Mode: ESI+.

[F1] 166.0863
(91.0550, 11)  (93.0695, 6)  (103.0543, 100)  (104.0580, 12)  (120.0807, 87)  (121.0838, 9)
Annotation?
Composition C9H12NO2+; not identified further. Estimated probability 1.00. Elutes at 0.5 min.
Annotated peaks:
91.0550 C7H7+
93.0695 C7H9+
103.0543 C8H7+
120.0807 C8H10N+

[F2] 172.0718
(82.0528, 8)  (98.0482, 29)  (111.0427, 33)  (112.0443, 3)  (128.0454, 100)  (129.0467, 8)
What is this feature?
Metronidazole, Cc1ncc([N+](=O)[O-])n1CCO; C6H9N3O3, [M+H]+. No standard was run. Class: Azoles. Estimated probability 0.93. Elutes at 0.7 min.
Annotated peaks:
111.0427 C4H5N3O+•
128.0454 C4H6N3O2+
Candidates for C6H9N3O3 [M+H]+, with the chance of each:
Metronidazole, Cc1ncc([N+](=O)[O-])n1CCO, p=0.93
none of these, p=0.07

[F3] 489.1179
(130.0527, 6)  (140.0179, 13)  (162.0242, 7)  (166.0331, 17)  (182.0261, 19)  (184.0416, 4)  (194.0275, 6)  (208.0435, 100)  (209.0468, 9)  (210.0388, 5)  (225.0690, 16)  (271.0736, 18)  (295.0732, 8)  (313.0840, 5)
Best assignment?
Likely formula C19H24N2O11S ([M+H]+, ion C19H25N2O11S+). Class: Carboxylic acids and derivatives. Estimated probability 0.96. Elutes at 0.8 min.
Annotated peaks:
166.0331 C8H8NOS+
194.0275 C9H8NO2S+
208.0435 C10H10NO2S+
210.0388 C9H8NO5+
271.0736 C11H15N2O4S+
295.0732 C16H11N2O4+
313.0840 C13H17N2O5S+
Candidates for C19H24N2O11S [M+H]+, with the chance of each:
CC(=O)Nc1ccc(O)c(SCC(NC(C)=O)C(=O)OC2OC(C(=O)O)C(O)C(O)C2O)c1 (in silico), p=0.14
CC(=O)Nc1ccc(OC2OC(C(=O)O)C(O)C(O)C2O)c(SCC(NC(C)=O)C(=O)O)c1 (in silico), p=0.09
none of these, p=0.77

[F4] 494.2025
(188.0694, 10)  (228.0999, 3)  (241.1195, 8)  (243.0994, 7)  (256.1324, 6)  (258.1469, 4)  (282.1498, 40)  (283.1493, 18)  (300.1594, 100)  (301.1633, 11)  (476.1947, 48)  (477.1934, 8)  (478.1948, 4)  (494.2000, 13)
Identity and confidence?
Likely formula C24H31NO10 ([M+H]+, ion C24H32NO10+). Estimated probability 0.92. Elutes at 0.9 min.
Annotated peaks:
256.1324 C16H18NO2+
282.1498 C18H20NO2+
283.1493 C22H19+
300.1594 C18H22NO3+
494.2000 C24H32NO10+ (precursor)

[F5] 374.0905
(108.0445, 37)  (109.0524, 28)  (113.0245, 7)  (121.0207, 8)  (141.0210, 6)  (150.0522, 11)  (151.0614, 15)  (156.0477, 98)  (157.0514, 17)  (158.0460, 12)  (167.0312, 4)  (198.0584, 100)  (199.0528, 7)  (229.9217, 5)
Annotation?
Likely formula C15H19NO8S ([M+H]+, ion C15H20NO8S+). Class: Organooxygen compounds. Estimated probability 0.97. Elutes at 1.2 min.
Annotated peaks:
108.0445 C6H6NO+
109.0524 C6H7NO+•
156.0477 C7H10NOS+
198.0584 C9H12NO2S+
Candidates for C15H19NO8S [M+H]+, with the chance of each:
CSc1cc(NC(C)=O)ccc1OC1OC(C(=O)O)C(O)C(O)C1O, p=0.45
CSc1cc(OC2OC(C(=O)O)C(O)C(O)C2O)ccc1NC(C)=O (in silico), p=0.03
none of these, p=0.52

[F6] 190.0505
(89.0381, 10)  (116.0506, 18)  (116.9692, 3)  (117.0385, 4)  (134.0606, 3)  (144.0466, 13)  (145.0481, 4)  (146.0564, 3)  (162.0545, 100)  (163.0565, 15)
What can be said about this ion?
[M+H]+ of Kynurenic acid (C10H7NO3); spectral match. O=C(O)c1cc(=O)c2ccccc2[nH]1 The spectrum does not separate it from 1-oxo-1,2-dihydroisoquinoline-3-carboxylic acid (O=C(O)c1cc2ccccc2c(=O)[nH]1). Elutes at 1.3 min.
Annotated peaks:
89.0381 C7H5+
134.0606 C8H8NO+
162.0545 C9H8NO2+

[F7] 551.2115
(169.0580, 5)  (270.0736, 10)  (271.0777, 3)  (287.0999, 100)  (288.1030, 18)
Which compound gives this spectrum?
Composition C26H32N4NaO8+; not identified further. Class: Carboxylic acids and derivatives. Estimated probability 0.99. Elutes at 1.6 min.
Annotated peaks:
169.0580 C5H10N2NaO3+

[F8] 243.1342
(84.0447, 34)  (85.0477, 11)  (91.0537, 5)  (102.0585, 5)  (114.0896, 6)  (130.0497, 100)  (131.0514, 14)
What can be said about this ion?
Likely formula C11H18N2O4 ([M+H]+, ion C11H19N2O4+). Estimated probability 0.96. Elutes at 1.8 min.
Annotated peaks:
84.0447 C4H6NO+
91.0537 C7H7+
130.0497 C5H8NO3+
Candidates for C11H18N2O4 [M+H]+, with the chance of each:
5-amino-2-(hex-2-enoylamino)-5-oxopentanoic acid, CCCC=CC(=O)NC(CCC(N)=O)C(=O)O (in silico), p=0.19
none of these, p=0.81

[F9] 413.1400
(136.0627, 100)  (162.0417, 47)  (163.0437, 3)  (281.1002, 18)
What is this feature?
[M+H]+, C15H20N6O8, CC(O)C(NC(=O)Nc1ncnc2c1ncn2C1OC(CO)C(O)C1O)C(=O)O, N6-Threonylcarbamoyladenosine [level 2]. Elutes at 2.1 min.
Annotated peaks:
136.0627 C5H6N5+ protonated adenine
162.0417 C6H4N5O+
281.1002 C10H13N6O4+

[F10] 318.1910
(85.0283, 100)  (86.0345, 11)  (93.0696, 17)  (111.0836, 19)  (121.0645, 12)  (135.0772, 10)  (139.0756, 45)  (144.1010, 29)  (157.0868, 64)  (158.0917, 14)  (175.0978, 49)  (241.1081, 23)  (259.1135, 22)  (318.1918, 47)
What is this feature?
acylcarnitine; CAR 8:1;O2; C15H27NO6; [M+H]+. Elutes at 2.4 min.
Annotated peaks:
85.0283 C4H5O2+
93.0696 C7H9+
121.0645 C8H9O+
139.0756 C8H11O2+
144.1010 C7H14NO2+
157.0868 C8H13O3+
241.1081 C12H17O5+
318.1918 C15H28NO6+ (precursor)

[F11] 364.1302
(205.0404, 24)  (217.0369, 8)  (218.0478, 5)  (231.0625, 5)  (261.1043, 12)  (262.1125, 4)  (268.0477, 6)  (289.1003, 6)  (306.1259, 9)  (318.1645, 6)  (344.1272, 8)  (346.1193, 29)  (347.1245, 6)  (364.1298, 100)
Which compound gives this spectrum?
Likely formula C17H18FN3O5 ([M+H]+, ion C17H19FN3O5+). Class: Quinolines and derivatives. Estimated probability 0.92. Elutes at 2.9 min.
Annotated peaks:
205.0404 C10H6FN2O2+
217.0369 C11H7NO4+•
261.1043 C14H14FN2O2+
262.1125 C14H15FN2O2+•
306.1259 C15H17FN3O3+
346.1193 C17H17FN3O4+
364.1298 C17H19FN3O5+ (precursor)

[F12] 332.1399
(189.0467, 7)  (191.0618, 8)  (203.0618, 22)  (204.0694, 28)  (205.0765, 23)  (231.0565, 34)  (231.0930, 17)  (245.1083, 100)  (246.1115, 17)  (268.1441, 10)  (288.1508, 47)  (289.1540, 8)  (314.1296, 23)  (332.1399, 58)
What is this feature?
Likely formula C17H18FN3O3 ([M+H]+, ion C17H19FN3O3+). Class: Quinolines and derivatives. Estimated probability 1.00. Elutes at 2.9 min.
Annotated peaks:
189.0467 C10H6FN2O+
191.0618 C10H8FN2O+
203.0618 C11H8FN2O+
231.0565 C12H8FN2O2+
268.1441 C16H18N3O+
288.1508 C16H19FN3O+
314.1296 C17H17FN3O2+
332.1399 C17H19FN3O3+ (precursor)

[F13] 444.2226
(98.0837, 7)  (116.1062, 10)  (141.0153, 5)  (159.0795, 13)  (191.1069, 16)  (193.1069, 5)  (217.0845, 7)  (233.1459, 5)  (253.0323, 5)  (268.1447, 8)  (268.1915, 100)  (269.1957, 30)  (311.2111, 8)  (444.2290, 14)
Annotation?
Likely formula C21H33NO9 ([M+H]+, ion C21H34NO9+). Estimated probability 0.95. Elutes at 3.0 min.
Annotated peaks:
116.1062 C6H14NO+
191.1069 C12H15O2+
193.1069 C8H17O5+
268.1915 C15H26NO3+
Candidates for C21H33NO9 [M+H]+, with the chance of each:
COCCc1ccc(OCC(CNC(C)C)OC2OC(C(=O)O)C(O)C(O)C2O)cc1 (in silico), p=0.22
none of these, p=0.78

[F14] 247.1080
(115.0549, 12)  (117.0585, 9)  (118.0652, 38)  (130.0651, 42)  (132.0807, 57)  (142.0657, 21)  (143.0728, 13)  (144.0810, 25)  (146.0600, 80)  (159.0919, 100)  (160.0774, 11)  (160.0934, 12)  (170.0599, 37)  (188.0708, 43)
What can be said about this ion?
Level 2: N-Acetyltryptophan | C13H14N2O3 | [M+H]+ | CC(O)=NC(Cc1c[nH]c2ccccc12)C(=O)O. Elutes at 3.1 min.
Annotated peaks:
115.0549 C9H7+
118.0652 C8H8N+
130.0651 C9H8N+ indolylmethyl (quinolinium)
132.0807 C9H10N+
142.0657 C10H8N+
143.0728 C10H9N+•
144.0810 C10H10N+
146.0600 C9H8NO+
159.0919 C10H11N2+ tryptophan immonium
170.0599 C11H8NO+
188.0708 C11H10NO2+

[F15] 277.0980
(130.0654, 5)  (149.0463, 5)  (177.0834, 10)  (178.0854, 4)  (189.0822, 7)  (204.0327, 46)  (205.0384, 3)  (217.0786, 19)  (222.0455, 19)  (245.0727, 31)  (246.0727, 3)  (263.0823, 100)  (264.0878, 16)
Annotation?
Likely formula C14H13FN2O3 ([M+H]+, ion C14H14FN2O3+). Class: Quinolines and derivatives. Estimated probability 0.94. Elutes at 3.3 min.
Annotated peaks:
189.0822 C11H10FN2+
204.0327 C10H5FN2O2+•
245.0727 C13H10FN2O2+
263.0823 C13H12FN2O3+
Candidates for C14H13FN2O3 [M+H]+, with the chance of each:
COC(=O)c1cn(C2CC2)c2cc(N)c(F)cc2c1=O, p=0.32
none of these, p=0.68

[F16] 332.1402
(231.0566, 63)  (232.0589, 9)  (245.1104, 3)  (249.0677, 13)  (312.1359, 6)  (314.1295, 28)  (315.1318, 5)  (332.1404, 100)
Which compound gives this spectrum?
Composition C17H19FN3O3+; not identified further. Class: Quinolines and derivatives. Estimated probability 1.00. Elutes at 3.4 min.
Annotated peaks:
231.0566 C12H8FN2O2+
249.0677 C12H10FN2O3+
312.1359 C17H18N3O3+
314.1295 C17H17FN3O2+
332.1404 C17H19FN3O3+ (precursor)

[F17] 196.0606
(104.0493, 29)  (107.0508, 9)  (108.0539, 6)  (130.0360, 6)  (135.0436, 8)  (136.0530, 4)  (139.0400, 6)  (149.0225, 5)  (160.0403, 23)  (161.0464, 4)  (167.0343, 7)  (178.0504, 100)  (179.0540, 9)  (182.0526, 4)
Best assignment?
Likely formula C9H9NO4 ([M+H]+, ion C9H10NO4+). Estimated probability 0.88. Elutes at 3.6 min.
Annotated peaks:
104.0493 C7H6N+
135.0436 C8H7O2+
139.0400 C7H7O3+
149.0225 C8H5O3+
160.0403 C9H6NO2+
167.0343 C8H7O4+
178.0504 C9H8NO3+
Candidates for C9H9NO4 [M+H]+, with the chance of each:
2-hydroxy-3H-isoquinoline-1,3,4-triol, OC1=c2ccccc2=C(O)N(O)C1O, p=0.06
4,7,8-trihydroxy-3,4-dihydro-2H-isoquinolin-1-one, O=C1NCC(O)c2ccc(O)c(O)c21, p=0.04
none of these, p=0.90

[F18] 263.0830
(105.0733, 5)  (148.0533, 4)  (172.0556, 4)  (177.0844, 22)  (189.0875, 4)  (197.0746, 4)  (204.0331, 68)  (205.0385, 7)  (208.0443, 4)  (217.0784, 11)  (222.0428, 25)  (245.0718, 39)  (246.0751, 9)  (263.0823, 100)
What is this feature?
Likely formula C13H11FN2O3 ([M+H]+, ion C13H12FN2O3+). Class: Quinolines and derivatives. Estimated probability 0.98. Elutes at 3.6 min.
Annotated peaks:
172.0556 C11H7FN+
204.0331 C10H5FN2O2+•
217.0784 C12H10FN2O+
222.0428 C10H7FN2O3+•
245.0718 C13H10FN2O2+
263.0823 C13H12FN2O3+ (precursor)
Candidates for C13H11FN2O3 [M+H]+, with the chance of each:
Nc1cc2c(cc1F)c(=O)c(C(=O)O)cn2C1CC1, p=0.38
none of these, p=0.62

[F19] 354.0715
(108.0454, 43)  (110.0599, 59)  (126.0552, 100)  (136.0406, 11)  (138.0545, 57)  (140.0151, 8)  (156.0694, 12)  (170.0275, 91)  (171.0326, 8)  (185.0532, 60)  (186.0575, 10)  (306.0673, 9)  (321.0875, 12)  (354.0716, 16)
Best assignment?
[M+H]+ of C15H13F2N3O3S. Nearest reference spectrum 4'-O-Demethyl pantoprazole sulfide, [nH]1c(SCc2[nH]ccc(=O)c2OC)nc2ccc(OC(F)F)cc12; the fit is partial, so an isomer is as likely. Elutes at 3.9 min.
Annotated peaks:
110.0599 C6H8NO+
126.0552 C6H8NO2+
136.0406 C4H7FNO3+
138.0545 C7H8NO2+
185.0532 C8H7F2N2O+
306.0673 C14H10F2N3O3+
354.0716 C15H14F2N3O3S+ (precursor)

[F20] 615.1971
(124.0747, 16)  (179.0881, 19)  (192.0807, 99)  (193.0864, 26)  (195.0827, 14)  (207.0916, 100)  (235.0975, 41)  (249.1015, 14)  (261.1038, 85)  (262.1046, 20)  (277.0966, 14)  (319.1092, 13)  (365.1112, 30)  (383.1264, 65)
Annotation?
Likely formula C28H31ClN6O8 ([M+H]+, ion C28H32ClN6O8+). Estimated probability 0.96. Elutes at 3.9 min.
Annotated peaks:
124.0747 C5H8N4+•
192.0807 C14H10N+
207.0916 C14H11N2+

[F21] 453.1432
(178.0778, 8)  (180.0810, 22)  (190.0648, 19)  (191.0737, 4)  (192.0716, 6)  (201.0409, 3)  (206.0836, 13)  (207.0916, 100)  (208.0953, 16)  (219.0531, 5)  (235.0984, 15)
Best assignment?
Composition C22H22ClN6O3+; not identified further. Estimated probability 0.93. Elutes at 4.2 min.
Annotated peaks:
180.0810 C13H10N+
190.0648 C14H8N+
206.0836 C14H10N2+•
207.0916 C14H11N2+
219.0531 C8H12ClN2O3+
235.0984 C14H11N4+

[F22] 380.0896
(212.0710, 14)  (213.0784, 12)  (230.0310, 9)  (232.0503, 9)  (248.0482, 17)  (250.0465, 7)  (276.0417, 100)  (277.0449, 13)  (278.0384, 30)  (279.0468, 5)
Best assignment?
Likely formula C18H18ClNO6 ([M+H]+, ion C18H19ClNO6+). Class: Benzene and substituted derivatives. Estimated probability 0.98. Elutes at 4.2 min.
Annotated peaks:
212.0710 C13H10NO2+
213.0784 C13H11NO2+•
248.0482 C13H11ClNO2+
250.0465 C9H13ClNO5+
276.0417 C14H11ClNO3+
278.0384 C17H9ClNO+
Candidates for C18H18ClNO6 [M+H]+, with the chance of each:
CCOC(=O)c1c(COCC(=O)O)nc(C)c(O)c1-c1ccccc1Cl (in silico), p=0.15
none of these, p=0.85

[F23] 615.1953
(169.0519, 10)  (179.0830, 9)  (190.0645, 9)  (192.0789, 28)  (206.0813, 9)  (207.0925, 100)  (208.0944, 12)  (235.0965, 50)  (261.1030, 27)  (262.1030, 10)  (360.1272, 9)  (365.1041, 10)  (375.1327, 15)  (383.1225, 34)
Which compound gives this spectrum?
Likely formula C28H31ClN6O8 ([M+H]+, ion C28H32ClN6O8+). Estimated probability 0.97. Elutes at 4.3 min.
Annotated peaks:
179.0830 C8H16ClO2+
190.0645 C14H8N+
192.0789 C8H15ClNO2+
262.1030 C9H16N3O6+

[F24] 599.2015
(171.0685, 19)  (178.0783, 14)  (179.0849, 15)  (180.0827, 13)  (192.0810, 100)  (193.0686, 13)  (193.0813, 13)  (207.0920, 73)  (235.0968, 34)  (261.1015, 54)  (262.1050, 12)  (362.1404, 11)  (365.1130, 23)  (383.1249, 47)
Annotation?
Likely formula C28H31ClN6O7 ([M+H]+, ion C28H32ClN6O7+). Estimated probability 0.95. Elutes at 4.6 min.
Annotated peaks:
171.0685 C8H12ClN2+
178.0783 C14H10+•
179.0849 C14H11+
192.0810 C14H10N+
207.0920 C14H11N2+
Candidates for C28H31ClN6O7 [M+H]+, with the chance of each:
losartan n2-glucuronide, CCCCc1nc(Cl)c(CO)n1Cc1ccc(-c2ccccc2-c2nnn(C3OC(C(=O)O)C(O)C(O)C3O)n2)cc1, p=0.41
CCCCc1nc(Cl)c(CO)n1Cc1ccc(-c2ccccc2-c2nnnn2C2OC(C(=O)O)C(O)C(O)C2O)cc1, p=0.27
CCCCc1nc(Cl)c(COC2OC(C(=O)O)C(O)C(O)C2O)n1Cc1ccc(-c2ccccc2-c2nn[nH]n2)cc1, p=0.03
none of these, p=0.29

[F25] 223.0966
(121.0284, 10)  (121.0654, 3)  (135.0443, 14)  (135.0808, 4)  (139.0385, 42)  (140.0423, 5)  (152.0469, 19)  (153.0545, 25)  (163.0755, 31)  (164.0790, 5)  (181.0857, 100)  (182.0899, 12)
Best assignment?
Composition C12H15O4+; not identified further. Estimated probability 1.00. Elutes at 4.6 min.
Annotated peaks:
121.0284 C7H5O2+
135.0443 C8H7O2+
135.0808 C9H11O+
139.0385 C7H7O3+
152.0469 C8H8O3+•
153.0545 C8H9O3+
163.0755 C10H11O2+
181.0857 C10H13O3+
Candidates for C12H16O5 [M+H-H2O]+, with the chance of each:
CMPF, CCCc1oc(CCC(=O)O)c(C(=O)O)c1C, p=0.30
none of these, p=0.70

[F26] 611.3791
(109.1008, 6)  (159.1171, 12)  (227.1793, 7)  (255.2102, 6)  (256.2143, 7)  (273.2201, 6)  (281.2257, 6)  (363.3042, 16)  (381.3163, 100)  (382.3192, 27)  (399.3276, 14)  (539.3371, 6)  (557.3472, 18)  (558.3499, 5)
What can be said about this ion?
Composition C33H55O10+; not identified further. Class: Steroids and steroid derivatives. Estimated probability 0.98. Elutes at 4.9 min.
Annotated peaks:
109.1008 C8H13+
159.1171 C12H15+
227.1793 C17H23+
255.2102 C19H27+
273.2201 C19H29O+
281.2257 C21H29+
381.3163 C27H41O+
399.3276 C27H43O2+
539.3371 C33H47O6+
557.3472 C33H49O7+

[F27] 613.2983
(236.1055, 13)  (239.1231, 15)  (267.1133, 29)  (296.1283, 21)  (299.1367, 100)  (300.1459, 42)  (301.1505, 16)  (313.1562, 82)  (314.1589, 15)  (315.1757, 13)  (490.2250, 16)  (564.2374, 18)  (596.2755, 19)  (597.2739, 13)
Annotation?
Likely formula C35H40N4O6 ([M+H]+, ion C35H41N4O6+). Class: Tetrapyrroles and derivatives. Estimated probability 0.93. Elutes at 5.1 min.
Annotated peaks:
239.1231 C8H19N2O6+
267.1133 C16H15N2O2+
296.1283 C18H18NO3+
300.1459 C14H22NO6+
313.1562 C18H21N2O3+
315.1757 C23H23O+
596.2755 C35H38N3O6+
597.2739 C34H37N4O6+
Candidates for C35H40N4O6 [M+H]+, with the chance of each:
C=CC1=C(C)C(=Cc2[nH]c(CC3N=C(C=C4NC(=O)C(C)=C4C=C)C(C)=C3CCC(=O)OC)c(CCC(=O)OC)c2C)NC1=O (in silico), p=0.13
none of these, p=0.87

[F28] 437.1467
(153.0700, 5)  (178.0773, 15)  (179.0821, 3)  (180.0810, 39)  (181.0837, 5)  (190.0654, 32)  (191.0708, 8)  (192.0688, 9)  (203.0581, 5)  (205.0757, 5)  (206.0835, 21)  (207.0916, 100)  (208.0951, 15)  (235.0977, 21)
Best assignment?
Putatively Losartan carboxylic acid (C22H21ClN6O2, [M+H]+): CCCCc1nc(Cl)c(C(=O)O)n1Cc1ccc(-c2ccccc2-c2nn[nH]n2)cc1. Elutes at 5.1 min.
Annotated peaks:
153.0700 C12H9+
178.0773 C14H10+•
180.0810 C13H10N+
190.0654 C14H8N+
203.0581 C8H12ClN2O2+
205.0757 C14H9N2+
206.0835 C14H10N2+•
207.0916 C14H11N2+
235.0977 C14H11N4+

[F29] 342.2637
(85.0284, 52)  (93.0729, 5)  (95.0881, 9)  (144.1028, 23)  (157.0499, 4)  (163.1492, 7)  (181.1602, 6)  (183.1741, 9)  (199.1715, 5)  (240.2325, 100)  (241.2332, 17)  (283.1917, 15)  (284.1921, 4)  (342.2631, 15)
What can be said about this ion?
acylcarnitine; CAR 12:1; C19H35NO4; [M+H]+. Elutes at 5.2 min.
Annotated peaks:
85.0284 C4H5O2+
144.1028 C7H14NO2+
157.0499 C7H9O4+
163.1492 C12H19+
183.1741 C12H23O+
240.2325 C15H30NO+
283.1917 C16H27O4+
342.2631 C19H36NO4+ (precursor)

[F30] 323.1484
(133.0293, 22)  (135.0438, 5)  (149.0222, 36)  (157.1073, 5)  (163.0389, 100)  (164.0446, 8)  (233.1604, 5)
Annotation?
Likely formula C17H22O6 ([M+H]+, ion C17H23O6+). Class: Benzene and substituted derivatives. Estimated probability 0.99. Elutes at 5.3 min.
Annotated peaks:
133.0293 C8H5O2+
135.0438 C8H7O2+
163.0389 C9H7O3+

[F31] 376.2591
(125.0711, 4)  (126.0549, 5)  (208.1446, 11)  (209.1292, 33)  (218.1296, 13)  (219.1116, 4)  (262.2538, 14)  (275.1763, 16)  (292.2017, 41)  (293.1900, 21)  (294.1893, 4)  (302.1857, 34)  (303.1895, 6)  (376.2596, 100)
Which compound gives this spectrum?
Composition C21H34N3O3+; not identified further. Class: Benzene and substituted derivatives. Estimated probability 0.94. Elutes at 5.5 min.
Annotated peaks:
125.0711 C6H9N2O+
126.0549 C6H8NO2+
208.1446 C11H18N3O+
209.1292 C11H17N2O2+
218.1296 C12H16N3O+
262.2538 C18H32N+
275.1763 C16H23N2O2+
292.2017 C16H26N3O2+
302.1857 C17H24N3O2+
376.2596 C21H34N3O3+ (precursor)

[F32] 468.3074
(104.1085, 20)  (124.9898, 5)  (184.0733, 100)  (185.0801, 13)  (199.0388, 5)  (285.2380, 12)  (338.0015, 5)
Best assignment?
lysophosphatidylcholine; LPC 14:0; C22H46NO7P; [M+H]+. Elutes at 6.0 min.
Annotated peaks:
184.0733 C5H15NO4P+
185.0801 C9H13O4+

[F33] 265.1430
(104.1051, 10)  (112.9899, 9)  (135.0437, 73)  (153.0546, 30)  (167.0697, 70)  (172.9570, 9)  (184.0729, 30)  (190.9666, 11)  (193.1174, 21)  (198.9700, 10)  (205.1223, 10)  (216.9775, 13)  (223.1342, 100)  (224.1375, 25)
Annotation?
Composition C15H21O4+; not identified further. Estimated probability 0.99. Elutes at 6.1 min.
Annotated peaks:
135.0437 C8H7O2+
153.0546 C8H9O3+
167.0697 C9H11O3+
184.0729 C9H12O4+•
205.1223 C13H17O2+
223.1342 C13H19O3+

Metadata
Sample origin: Homo sapiens
Mass spectrometer: maXis
Sample metadata: material: plasma
Project: S aureus infection biomarkers
